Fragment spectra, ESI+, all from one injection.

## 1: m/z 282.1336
above 70% of base peak: 282.133 [C14H20NO5+ (precursor)]
10-30%: 178.086 [C10H12NO2+ loss of C4H8O3], 224.091 [C11H14NO4+ loss of C3H6O], 236.128 [C13H18NO3+ loss of CH2O2]
below 10%: 105.070 [C8H9+ loss of C6H11NO5], 107.085 [C8H11+ loss of C6H9NO5], 111.080 [C7H11O+ loss of C7H9NO4], 132.080 [C9H10N+ loss of C5H10O5], 149.096 [C10H13O+ loss of C4H7NO4], 151.075 [C9H11O2+ loss of C5H9NO3], 160.075 [C10H10NO+ loss of C4H10O4], 176.107 [C11H14NO+ loss of C3H6O4], 191.106 [C12H15O2+ loss of C2H5NO3], 194.117 [C11H16NO2+ loss of C3H4O3], 218.117 [C13H16NO2+ loss of CH2O2 + H2O], 222.112 [C12H16NO3+ loss of C2H4O2], 222.148, 240.123 [C12H18NO4+ loss of C2H2O], 246.131, 264.085, 264.122 [C14H18NO4+ loss of H2O], 264.159
Which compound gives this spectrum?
Likely formula C14H19NO5 ([M+H]+, ion C14H20NO5+). (p = 0.95). RT = 0.7 min.
Chance of each structure for C14H19NO5 [M+H]+: CC(=O)C=CC=C(C)C1CNC(C(=O)O)C1CC(=O)O (in silico), p=0.22 | not listed, p=0.78

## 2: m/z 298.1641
above 70% of base peak: 298.164 [C15H24NO5+ (precursor)]
10-30%: 252.123 [C13H18NO4+ loss of C2H6O]
below 10%: 87.044 [C4H7O2+], 98.060 [C5H8NO+], 99.044 [C5H7O2+ loss of C10H17NO3], 103.039 [C4H7O3+ loss of C11H17NO2], 138.091 [C8H12NO+ loss of C7H12O4], 152.070 [C8H10NO2+ loss of C7H14O3], 153.054 [C8H9O3+ loss of C7H15NO2], 192.101 [C11H14NO2+ loss of C4H10O3], 194.080 [C10H12NO3+ loss of C5H12O2], 210.112 [C11H16NO3+ loss of C4H8O2], 234.075, 234.112 [C13H16NO3+ loss of C2H8O2], 238.106, 252.159 [C14H22NO3+ loss of CH2O2], 256.117 [C12H18NO5+ loss of C3H6], 262.070, 280.081, 280.119, 280.154 [C15H22NO4+ loss of H2O], 281.111
What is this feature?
Ion formula C15H24NO5+; adduct and structure open. (p = 0.91). RT = 1.2 min

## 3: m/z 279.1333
above 70% of base peak: 279.135 [C14H19N2O4+ (precursor)]
10-30%: 261.123 [C14H17N2O3+ loss of H2O]
below 10%: 147.091 [C9H11N2+ loss of C5H8O4], 149.023 [C8H5O3+ loss of C6H14N2O], 163.087 [C9H11N2O+ loss of C5H8O3], 193.097 [C10H13N2O2+ loss of C4H6O2], 216.122, 217.098, 217.133 [C13H17N2O+ loss of CH2O3], 219.114, 233.095, 233.128 [C13H17N2O2+ loss of CH2O2], 235.108 [C12H15N2O3+ loss of C2H4O], 235.144 [C13H19N2O2+ loss of CO2], 243.112 [C14H15N2O2+ loss of 2 H2O], 244.094, 247.108 [C13H15N2O3+ loss of CH4O], 261.043, 261.086, 261.160, 262.071, 262.104
What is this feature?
Ion formula C14H19N2O4+; adduct and structure open. (p = 0.95). RT = 1.2 min

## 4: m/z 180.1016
above 70% of base peak: 180.101 [C10H14NO2+ (precursor)]
30-70%: 162.091 [C10H12NO+ loss of H2O]
10-30%: 134.096 [C9H12N+ loss of CH2O2]
below 10%: 120.081 [C8H10N+ loss of C2H4O2], 121.088, 134.060 [C8H8NO+ loss of C2H6O], 136.075 [C8H10NO+ loss of C2H4O], 148.075 [C9H10NO+ loss of CH4O], 152.070 [C8H10NO2+ loss of C2H4], 152.106, 162.055, 162.127
Annotation?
Likely formula C10H13NO2 ([M+H]+, ion C10H14NO2+). (p = 0.94). RT = 1.2 min.
Chance of each structure for C10H13NO2 [M+H]+: fusaric acid, CCCCc1ccc(C(=O)O)nc1, p=0.10 | 3-(5-ethyl-2-pyridinyl)propanoic acid, CCc1ccc(CCC(=O)O)nc1, p=0.04 | not listed, p=0.86

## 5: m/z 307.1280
above 70% of base peak: 307.129 [C15H19N2O5+ (precursor)]
10-30%: 289.118 [C15H17N2O4+ loss of H2O]
below 10%: 88.076, 122.060 [C7H8NO+ loss of C8H11NO4], 124.076 [C7H10NO+ loss of C8H9NO4], 138.055 [C7H8NO2+ loss of C8H11NO3], 162.091 [C10H12NO+ loss of C5H7NO4], 168.102 [C9H14NO2+ loss of C6H5NO3], 176.107 [C11H14NO+ loss of C4H5NO4], 243.112 [C14H15N2O2+ loss of CH2O2 + H2O], 245.127 [C14H17N2O2+ loss of CH2O3], 247.108 [C13H15N2O3+ loss of C2H4O2], 261.087 [C13H13N2O4+ loss of C2H6O], 261.124 [C14H17N2O3+ loss of CH2O2], 262.108, 263.140, 263.175, 271.107 [C15H15N2O3+ loss of 2 H2O], 272.087, 289.081, 289.154, 290.105
Best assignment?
Ion formula C15H19N2O5+; adduct and structure open. (p = 1.00). RT = 1.2 min

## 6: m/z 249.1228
above 70% of base peak: 249.124 [C13H17N2O3+ (precursor)]
10-30%: 231.112 [C13H15N2O2+ loss of H2O]
below 10%: 83.049 [C5H7O+ loss of C8H10N2O2], 97.065 [C6H9O+ loss of C7H8N2O2], 111.044 [C6H7O2+ loss of C7H10N2O], 119.049 [C8H7O+ loss of C5H10N2O2], 125.059 [C7H9O2+ loss of C6H8N2O], 143.070 [C7H11O3+ loss of C6H6N2], 158.096 [C11H12N+ loss of C2H5NO3], 167.070 [C9H11O3+ loss of C4H6N2], 172.099, 187.122 [C12H15N2+ loss of CH2O3], 202.086 [C12H12NO2+ loss of CH5NO], 203.084, 203.118 [C12H15N2O+ loss of CH2O2], 204.102 [C12H14NO2+ loss of CH3NO], 204.122, 205.132, 213.101, 231.079, 232.098, 232.133
What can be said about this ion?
Ion formula C13H17N2O3+; adduct and structure open. (p = 0.92). RT = 1.4 min

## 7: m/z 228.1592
above 70% of base peak: 228.159 [C12H22NO3+ (precursor)]
10-30%: 210.148 [C12H20NO2+ loss of H2O]
below 10%: 84.081 [C5H10N+ loss of C7H12O3], 96.081 [C6H10N+ loss of C6H12O3], 100.075 [C5H10NO+ loss of C7H12O2], 108.081 [C7H10N+ loss of C5H12O3], 110.060 [C6H8NO+ loss of C6H14O2], 124.075 [C7H10NO+ loss of C5H12O2], 136.075, 150.091 [C9H12NO+ loss of C3H10O2], 164.107 [C10H14NO+ loss of C2H8O2], 166.086 [C9H12NO2+ loss of C3H10O], 168.064, 168.101 [C9H14NO2+ loss of C3H8O], 168.138 [C10H18NO+ loss of C2H4O2], 182.080, 182.117 [C10H16NO2+ loss of C2H6O], 192.065, 192.101, 192.138 [C12H18NO+ loss of 2 H2O], 210.075, 210.112
Identity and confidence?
Ion formula C12H22NO3+; adduct and structure open. (p = 0.98). RT = 1.0 min

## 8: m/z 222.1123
above 70% of base peak: 222.112 [C12H16NO3+ (precursor)]
10-30%: 204.065, 204.102 [C12H14NO2+ loss of H2O]
below 10%: 86.060 [C4H8NO+ loss of C8H8O2], 91.054 [C7H7+ loss of C5H9NO3], 136.075 [C8H10NO+ loss of C4H6O2], 148.076 [C9H10NO+ loss of C3H6O2], 158.081 [C7H12NO3+ loss of C5H4], 158.096 [C11H12N+ loss of CH2O2 + H2O], 160.075 [C10H10NO+ loss of C2H6O2], 160.112 [C11H14N+ loss of CH2O3], 162.076, 162.091 [C10H12NO+ loss of C2H4O2], 163.086, 176.070 [C10H10NO2+ loss of C2H6O], 176.106 [C11H14NO+ loss of CH2O2], 178.085 [C10H12NO2+ loss of C2H4O], 178.122 [C11H16NO+ loss of CO2], 186.091 [C12H12NO+ loss of 2 H2O], 190.107, 194.079, 204.138
Identity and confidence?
Ion formula C12H16NO3+; adduct and structure open. (p = 0.98). RT = 1.0 min

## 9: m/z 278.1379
above 70% of base peak: 278.139 [C15H20NO4+ (precursor)]
below 10%: 95.049 [C6H7O+ loss of C9H13NO3], 99.044 [C5H7O2+ loss of C10H13NO2], 113.059 [C6H9O2+ loss of C9H11NO2], 137.060 [C8H9O2+ loss of C7H11NO2], 151.075 [C9H11O2+ loss of C6H9NO2], 153.054 [C8H9O3+ loss of C7H11NO], 179.070 [C10H11O3+ loss of C5H9NO], 197.080 [C10H13O4+ loss of C5H7N], 207.065 [C11H11O4+ loss of C4H9N], 207.101 [C12H15O3+ loss of C3H5NO], 215.092, 218.118 [C13H16NO2+ loss of C2H4O2], 225.076, 225.111 [C12H17O4+ loss of C3H3N], 232.095, 232.133 [C14H18NO2+ loss of CH2O2], 242.118 [C15H16NO2+ loss of 2 H2O], 243.087, 260.087, 260.128 [C15H18NO3+ loss of H2O], 261.124
Annotation?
Ion formula C15H20NO4+; adduct and structure open. (p = 1.00). RT = 1.6 min

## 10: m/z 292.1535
above 70% of base peak: 292.154 [C16H22NO4+ (precursor)]
below 10%: 95.049 [C6H7O+ loss of C10H15NO3], 96.081 [C6H10N+ loss of C10H12O4], 99.044 [C5H7O2+ loss of C11H15NO2], 109.065 [C7H9O+ loss of C9H13NO3], 113.060 [C6H9O2+ loss of C10H13NO2], 141.054 [C7H9O3+ loss of C9H13NO], 165.054 [C9H9O3+ loss of C7H13NO], 179.070 [C10H11O3+ loss of C6H11NO], 183.065 [C9H11O4+ loss of C7H11N], 192.064 [C10H10NO3+ loss of C6H12O], 193.085 [C11H13O3+ loss of C5H9NO], 211.060, 211.096 [C11H15O4+ loss of C5H7N], 221.080 [C12H13O4+ loss of C4H9N], 229.071, 239.055, 239.091, 257.065, 257.101, 274.108, 274.144 [C16H20NO3+ loss of H2O]
What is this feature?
Ion formula C16H22NO4+; adduct and structure open. (p = 0.97). RT = 1.8 min

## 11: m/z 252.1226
above 70% of base peak: 234.112 [C13H16NO3+ loss of H2O], 252.123 [C13H18NO4+ (precursor)]
10-30%: 234.076
below 10%: 111.044, 124.075 [C7H10NO+ loss of C6H8O3], 136.112, 152.070 [C8H10NO2+ loss of C5H8O2], 162.090 [C10H12NO+ loss of C3H6O3], 178.086, 188.069, 188.106 [C12H14NO+ loss of CH2O2 + H2O], 190.086 [C11H12NO2+ loss of C2H6O2], 190.121, 192.065, 192.100, 206.081 [C11H12NO3+ loss of C2H6O], 206.117 [C12H16NO2+ loss of CH2O2], 216.066, 216.101 [C13H14NO2+ loss of 2 H2O], 234.039, 234.149, 235.107
What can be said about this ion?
Likely formula C13H17NO4 ([M+H]+, ion C13H18NO4+). (p = 0.91). RT = 1.6 min

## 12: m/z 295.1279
above 70% of base peak: 295.129 [C14H19N2O5+ (precursor)]
30-70%: 277.118 [C14H17N2O4+ loss of H2O]
below 10%: 84.081 [C5H10N+], 122.071, 123.079, 124.075 [C7H10NO+ loss of C7H9NO4], 188.106 [C12H14NO+ loss of C2H5NO4], 203.070 [C12H11O3+ loss of C2H8N2O2], 215.120, 231.114, 232.097 [C13H14NO3+ loss of CH5NO2], 233.092 [C12H13N2O3+ loss of C2H6O2], 233.128 [C13H17N2O2+ loss of CH2O3], 235.108, 249.123 [C13H17N2O3+ loss of CH2O2], 250.105, 251.138 [C13H19N2O3+ loss of CO2], 259.107 [C14H15N2O3+ loss of 2 H2O], 260.090, 277.081, 277.153, 278.102 [C14H16NO5+ loss of NH3]
Identity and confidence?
Ion formula C14H19N2O5+; adduct and structure open. (p = 0.99). RT = 1.6 min

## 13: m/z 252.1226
above 70% of base peak: 234.112 [C13H16NO3+ loss of H2O], 252.123 [C13H18NO4+ (precursor)]
10-30%: 234.077
below 10%: 122.096, 124.076, 148.076, 152.070 [C8H10NO2+ loss of C5H8O2], 162.091, 164.143 [C11H18N+ loss of C2O4], 166.086, 178.085, 188.069, 188.106 [C12H14NO+ loss of CH2O2 + H2O], 190.086, 190.122, 192.101 [C11H14NO2+ loss of C2H4O2], 206.080 [C11H12NO3+ loss of C2H6O], 206.117 [C12H16NO2+ loss of CH2O2], 216.065, 216.102 [C13H14NO2+ loss of 2 H2O], 234.146, 235.109
What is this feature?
Likely formula C13H17NO4 ([M+H]+, ion C13H18NO4+). (p = 0.92). RT = 2.0 min

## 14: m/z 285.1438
above 70% of base peak: 285.145 [C13H21N2O5+ (precursor)]
10-30%: 197.092 [C9H13N2O3+ loss of C4H8O2], 241.081 [C10H13N2O5+ loss of C3H8], 270.120 [C12H18N2O5+•]
below 10%: 103.039 [C4H7O3+ loss of C9H14N2O2], 133.065 [C9H9O+ loss of C4H12N2O4], 175.075 [C11H11O2+ loss of C2H10N2O3], 178.086 [C10H12NO2+ loss of C3H9NO3], 193.085 [C11H13O3+ loss of C2H8N2O2], 194.081 [C10H12NO3+ loss of C3H9NO2], 203.070 [C12H11O3+ loss of CH10N2O2], 207.065 [C11H11O4+ loss of C2H10N2O], 221.081 [C12H13O4+ loss of CH8N2O], 222.076 [C11H12NO4+ loss of C2H9NO], 222.108, 226.130 [C11H18N2O3+•], 239.108, 249.077, 267.048, 267.097, 267.134 [C13H19N2O4+ loss of H2O], 268.117 [C13H18NO5+ loss of NH3]
What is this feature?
Likely formula C13H20N2O5 ([M+H]+, ion C13H21N2O5+). (p = 0.94). RT = 1.5 min.
Chance of each structure for C13H20N2O5 [M+H]+: Palythene, CC=CNC1=C(OC)C(=NCC(=O)O)CC(O)(CO)C1, p=0.30 | not listed, p=0.70

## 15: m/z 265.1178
above 70% of base peak: 265.119 [C13H17N2O4+ (precursor)]
10-30%: 247.108 [C13H15N2O3+ loss of H2O]
below 10%: 122.071, 144.065 [C6H10NO3+ loss of C7H7NO], 145.069, 176.107 [C11H14NO+ loss of C2H3NO3], 177.102 [C10H13N2O+ loss of C3H4O3], 179.082 [C9H11N2O2+ loss of C4H6O2], 201.102 [C12H13N2O+ loss of CH2O2 + H2O], 202.086 [C12H12NO2+ loss of CH5NO2], 203.118 [C12H15N2O+ loss of CH2O3], 204.102 [C12H14NO2+ loss of CH3NO2], 205.098, 219.114, 220.096 [C12H14NO3+ loss of CH3NO], 221.128 [C12H17N2O2+ loss of CO2], 229.098 [C13H13N2O2+ loss of 2 H2O], 230.081 [C13H12NO3+ loss of H2O + NH3], 237.124 [C12H17N2O3+ loss of CO], 247.068, 247.144, 248.090
What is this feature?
Ion formula C13H17N2O4+; adduct and structure open. (p = 1.00). RT = 1.3 min

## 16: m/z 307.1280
above 70% of base peak: 307.129 [C15H19N2O5+ (precursor)]
10-30%: 289.117 [C15H17N2O4+ loss of H2O]
below 10%: 83.049, 88.076 [C4H10NO+], 95.049, 111.044, 122.071, 152.070, 201.102, 229.097 [C13H13N2O2+ loss of C2H6O3], 243.115, 244.096 [C14H14NO3+ loss of CH5NO2], 245.128 [C14H17N2O2+ loss of CH2O3], 247.108, 261.087, 261.123 [C14H17N2O3+ loss of CH2O2], 263.139 [C14H19N2O3+ loss of CO2], 271.107 [C15H15N2O3+ loss of 2 H2O], 272.087, 289.082, 289.153, 290.103
Best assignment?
Ion formula C15H19N2O5+; adduct and structure open. (p = 0.99). RT = 1.8 min

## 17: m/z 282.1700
above 70% of base peak: 236.128 [C13H18NO3+ loss of C2H6O], 282.169 [C15H24NO4+ (precursor)]
30-70%: 178.086 [C10H12NO2+ loss of C5H12O2], 194.117 [C11H16NO2+ loss of C4H8O2], 224.091 [C11H14NO4+ loss of C4H10]
10-30%: 149.096 [C10H13O+ loss of C5H11NO3], 151.075 [C9H11O2+ loss of C6H13NO2], 160.075, 191.106 [C12H15O2+ loss of C3H9NO2], 222.112 [C12H16NO3+ loss of C3H8O], 240.122 [C12H18NO4+ loss of C3H6], 264.122
below 10%: 94.065 [C6H8N+ loss of C9H16O4], 105.070 [C8H9+ loss of C7H15NO4], 107.085 [C8H11+ loss of C7H13NO4], 111.080 [C7H11O+ loss of C8H13NO3], 131.085 [C10H11+ loss of C5H13NO4], 132.081 [C9H10N+ loss of C6H14O4], 176.106 [C11H14NO+ loss of C4H10O3], 206.081, 218.117 [C13H16NO2+ loss of C2H8O2], 264.086
Which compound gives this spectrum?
Ion formula C15H24NO4+; adduct and structure open. (p = 1.00). RT = 1.8 min

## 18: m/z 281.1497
above 70% of base peak: 281.149 [C14H21N2O4+ (precursor)]
10-30%: 245.128 [C14H17N2O2+ loss of 2 H2O], 263.138 [C14H19N2O3+ loss of H2O]
below 10%: 84.960, 147.091 [C9H11N2+ loss of C5H10O4], 163.086 [C9H11N2O+ loss of C5H10O3], 164.920, 165.102 [C9H13N2O+ loss of C5H8O3], 181.097, 193.133 [C11H17N2O+ loss of C3H4O3], 195.112 [C10H15N2O2+ loss of C4H6O2], 216.950, 217.134, 219.149 [C13H19N2O+ loss of CH2O3], 227.117 [C14H15N2O+ loss of 3 H2O], 234.961, 235.143 [C13H19N2O2+ loss of CH2O2], 237.125, 249.123 [C13H17N2O3+ loss of CH4O], 263.106, 263.182, 264.122
Which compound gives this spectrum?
Ion formula C14H21N2O4+; adduct and structure open. (p = 0.99). RT = 0.7 min

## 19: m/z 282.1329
above 70% of base peak: 282.133 [C14H20NO5+ (precursor)]
10-30%: 178.086 [C10H12NO2+ loss of C4H8O3], 224.091 [C11H14NO4+ loss of C3H6O], 236.128 [C13H18NO3+ loss of CH2O2]
below 10%: 94.065 [C6H8N+ loss of C8H12O5], 105.070 [C8H9+ loss of C6H11NO5], 107.085 [C8H11+ loss of C6H9NO5], 132.080 [C9H10N+ loss of C5H10O5], 149.096 [C10H13O+ loss of C4H7NO4], 151.075 [C9H11O2+ loss of C5H9NO3], 160.075 [C10H10NO+ loss of C4H10O4], 176.107 [C11H14NO+ loss of C3H6O4], 191.106 [C12H15O2+ loss of C2H5NO3], 194.117 [C11H16NO2+ loss of C3H4O3], 218.117 [C13H16NO2+ loss of CH2O2 + H2O], 222.112 [C12H16NO3+ loss of C2H4O2], 240.123 [C12H18NO4+ loss of C2H2O], 246.111, 264.086, 264.123 [C14H18NO4+ loss of H2O], 264.160, 265.117
Which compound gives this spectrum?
Likely formula C14H19NO5 ([M+H]+, ion C14H20NO5+). (p = 0.95). RT = 1.5 min.
Chance of each structure for C14H19NO5 [M+H]+: CC(=O)C=CC=C(C)C1CNC(C(=O)O)C1CC(=O)O (in silico), p=0.22 | not listed, p=0.78

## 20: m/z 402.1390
above 70% of base peak: 349.091 [C17H17O8+ loss of 2 H2O + NH3], 367.102 [C17H19O9+ loss of H2O + NH3]
30-70%: 303.086 [C16H15O6+ loss of CH9NO4], 303.122, 321.096 [C16H17O7+ loss of CH7NO3], 331.081 [C17H15O7+ loss of H9NO3], 339.107 [C16H19O8+ loss of CH5NO2], 349.129, 385.111
10-30%: 229.086 [C14H13O3+ loss of C3H11NO7], 231.101 [C14H15O3+ loss of C3H9NO7], 257.081 [C15H13O4+ loss of C2H11NO6], 257.116 [C16H17O3+ loss of CH7NO7], 259.095 [C15H15O4+ loss of C2H9NO6], 275.091 [C15H15O5+ loss of C2H9NO5], 285.075 [C16H13O5+ loss of CH11NO5], 285.111, 293.101 [C15H17O6+ loss of C2H7NO4], 321.132, 331.117, 367.064, 367.144
Identity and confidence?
Likely formula C17H20O10 ([M+NH4]+, ion C17H24NO10+). (p = 0.99). RT = 1.6 min

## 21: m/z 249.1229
above 70% of base peak: 249.123 [C13H17N2O3+ (precursor)]
10-30%: 187.123 [C12H15N2+ loss of CH2O3], 231.112 [C13H15N2O2+ loss of H2O]
below 10%: 83.049 [C5H7O+ loss of C8H10N2O2], 97.065 [C6H9O+ loss of C7H8N2O2], 111.044 [C6H7O2+ loss of C7H10N2O], 119.049 [C8H7O+ loss of C5H10N2O2], 125.059 [C7H9O2+ loss of C6H8N2O], 143.070 [C7H11O3+ loss of C6H6N2], 144.081 [C10H10N+ loss of C3H7NO3], 158.096 [C11H12N+ loss of C2H5NO3], 159.065, 160.076 [C10H10NO+ loss of C3H7NO2], 172.099 [C11H12N2+•], 202.086 [C12H12NO2+ loss of CH5NO], 203.118 [C12H15N2O+ loss of CH2O2], 205.133 [C12H17N2O+ loss of CO2], 213.102 [C13H13N2O+ loss of 2 H2O], 231.079, 231.147, 232.097 [C13H14NO3+ loss of NH3], 232.133
Best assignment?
Ion formula C13H17N2O3+; adduct and structure open. (p = 1.00). RT = 1.9 min

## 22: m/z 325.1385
above 70% of base peak: 325.139 [C15H21N2O6+ (precursor)]
30-70%: 307.128 [C15H19N2O5+ loss of H2O]
10-30%: 289.117 [C15H17N2O4+ loss of 2 H2O], 308.114
below 10%: 124.075 [C7H10NO+], 140.070 [C7H10NO2+ loss of C8H11NO4], 152.070 [C8H10NO2+ loss of C7H11NO4], 168.065 [C8H10NO3+ loss of C7H11NO3], 173.095 [C12H13O+ loss of C3H8N2O5], 218.117 [C13H16NO2+ loss of C2H5NO4], 244.097 [C14H14NO3+ loss of CH7NO3], 261.125, 262.105, 263.139 [C14H19N2O3+ loss of CH2O3], 265.118 [C13H17N2O4+ loss of C2H4O2], 279.095, 279.133 [C14H19N2O4+ loss of CH2O2], 280.114, 289.078, 290.101 [C15H16NO5+ loss of H2O + NH3], 307.090, 307.166
Annotation?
Ion formula C15H21N2O6+; adduct and structure open. (p = 0.99). RT = 1.7 min

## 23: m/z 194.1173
above 70% of base peak: 194.117 [C11H16NO2+ (precursor)]
10-30%: 91.054 [C7H7+ loss of C4H9NO2], 135.044 [C8H7O2+ loss of C3H9N], 176.070, 176.106 [C11H14NO+ loss of H2O]
below 10%: 94.065 [C6H8N+ loss of C5H8O2], 102.055 [C4H8NO2+ loss of C7H8], 106.065, 107.049 [C7H7O+ loss of C4H9NO], 120.081 [C8H10N+ loss of C3H6O2], 132.044, 134.096 [C9H12N+ loss of C2H4O2], 147.117, 148.075 [C9H10NO+ loss of C2H6O], 148.112 [C10H14N+ loss of CH2O2], 150.091 [C9H12NO+ loss of C2H4O], 152.070 [C8H10NO2+ loss of C3H6], 162.055, 166.086 [C9H12NO2+ loss of C2H4], 170.972, 176.034, 176.142
What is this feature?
Ion formula C11H16NO2+; adduct and structure open. (p = 1.00). RT = 2.0 min

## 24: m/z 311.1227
above 70% of base peak: 311.123 [C14H19N2O6+ (precursor)]
30-70%: 293.112 [C14H17N2O5+ loss of H2O]
10-30%: 122.071, 126.055 [C6H8NO2+ loss of C8H11NO4], 247.107 [C13H15N2O3+ loss of CH2O2 + H2O], 265.117 [C13H17N2O4+ loss of CH2O2], 275.100, 293.154, 294.095
below 10%: 86.097 [C5H12N+], 103.039 [C4H7O3+], 110.060 [C6H8NO+], 124.075 [C7H10NO+ loss of C7H9NO5], 136.076 [C8H10NO+ loss of C6H9NO5], 140.071 [C7H10NO2+ loss of C7H9NO4], 204.102 [C12H14NO2+ loss of C2H5NO4], 232.097 [C13H14NO3+ loss of CH5NO3], 248.091 [C13H14NO4+ loss of CH5NO2], 249.125, 251.101 [C12H15N2O4+ loss of C2H4O2], 275.138, 276.086 [C14H14NO5+ loss of H2O + NH3]
What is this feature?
Ion formula C14H19N2O6+; adduct and structure open. (p = 1.00). RT = 1.6 min

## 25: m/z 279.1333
above 70% of base peak: 279.134 [C14H19N2O4+ (precursor)]
10-30%: 261.123 [C14H17N2O3+ loss of H2O]
below 10%: 119.085 [C9H11+ loss of C5H8N2O4], 147.092 [C9H11N2+ loss of C5H8O4], 149.023 [C8H5O3+ loss of C6H14N2O], 163.086 [C9H11N2O+ loss of C5H8O3], 179.082 [C9H11N2O2+ loss of C5H8O2], 215.118 [C13H15N2O+ loss of CH2O2 + H2O], 216.102 [C13H14NO2+ loss of CH5NO2], 217.097 [C12H13N2O2+ loss of C2H6O2], 217.134 [C13H17N2O+ loss of CH2O3], 219.115, 233.096, 233.128 [C13H17N2O2+ loss of CH2O2], 234.113 [C13H16NO3+ loss of CH3NO], 235.107 [C12H15N2O3+ loss of C2H4O], 235.144 [C13H19N2O2+ loss of CO2], 243.075, 243.112 [C14H15N2O2+ loss of 2 H2O], 244.094, 261.086, 262.107 [C14H16NO4+ loss of NH3]
Annotation?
Ion formula C14H19N2O4+; adduct and structure open. (p = 0.95). RT = 1.7 min
